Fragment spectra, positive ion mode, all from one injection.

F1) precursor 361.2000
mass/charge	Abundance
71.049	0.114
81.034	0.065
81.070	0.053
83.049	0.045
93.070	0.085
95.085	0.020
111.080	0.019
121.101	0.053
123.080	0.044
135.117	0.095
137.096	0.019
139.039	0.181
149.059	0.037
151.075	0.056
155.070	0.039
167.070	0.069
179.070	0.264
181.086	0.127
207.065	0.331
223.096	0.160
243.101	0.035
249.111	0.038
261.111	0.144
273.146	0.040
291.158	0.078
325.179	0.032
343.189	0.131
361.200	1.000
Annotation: Peaks explained: 207.065 C11H11O4+, 179.070 C10H11O3+. Composition C21H29O5+; not identified further. Estimated probability 0.99. RT = 6.9 min

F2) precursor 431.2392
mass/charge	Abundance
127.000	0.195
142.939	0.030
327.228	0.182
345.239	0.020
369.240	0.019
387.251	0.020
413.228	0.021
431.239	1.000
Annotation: Fragment formulas: 413.228 C23H34NaO5+, 345.239 C20H34NaO3+, 327.228 C20H32NaO2+, 127.000 C3H4NaO4+. Ion C23H36NaO6+, likely [M+Na]+ of C23H36O6; structure open. Likely class: Prenol lipids. Estimated probability 0.96. RT = 7.3 min.
Chance of each structure for C23H36O6 [M+Na]+: CC1CCC2(C)C(COC(=O)CC(=O)O)=CCCC2C1(C)CCC1COC(O)C1, p=10%; CC(=CCOC(=O)CC(=O)O)CCC1C(C)=CCC2C(C)(C)C(O)C(O)CC12C (in silico), p=3%; other, p=87%

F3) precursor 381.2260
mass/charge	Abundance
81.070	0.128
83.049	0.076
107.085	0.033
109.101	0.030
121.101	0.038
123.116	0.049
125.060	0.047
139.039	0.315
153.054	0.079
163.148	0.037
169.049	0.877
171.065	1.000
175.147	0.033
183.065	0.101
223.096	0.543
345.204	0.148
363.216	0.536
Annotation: Assigned ions: 171.065 C8H11O4+, 169.049 C8H9O4+. Composition C21H33O6+; not identified further. Estimated probability 0.93. RT = 6.9 min

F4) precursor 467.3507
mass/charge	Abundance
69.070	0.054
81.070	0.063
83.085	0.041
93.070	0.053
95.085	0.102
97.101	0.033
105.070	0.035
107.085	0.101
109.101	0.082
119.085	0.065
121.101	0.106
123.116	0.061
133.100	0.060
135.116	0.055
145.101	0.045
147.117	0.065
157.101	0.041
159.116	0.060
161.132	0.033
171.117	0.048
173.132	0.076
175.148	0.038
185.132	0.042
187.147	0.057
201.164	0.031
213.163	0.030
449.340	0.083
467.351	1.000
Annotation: Fragment formulas: 121.101 C9H13+, 95.085 C7H11+. Composition C31H47O3+; not identified further. Estimated probability 1.00. RT = 7.1 min

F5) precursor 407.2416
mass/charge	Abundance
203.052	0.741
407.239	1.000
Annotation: Unassigned. RT = 7.1 min

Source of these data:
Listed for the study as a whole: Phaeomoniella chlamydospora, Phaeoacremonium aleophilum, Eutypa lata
Mass spectrometer: Q Exactive
Study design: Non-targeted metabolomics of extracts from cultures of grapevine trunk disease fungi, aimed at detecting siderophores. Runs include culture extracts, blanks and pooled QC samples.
Material: fungal culture extract
Study: Fungal Siderophores
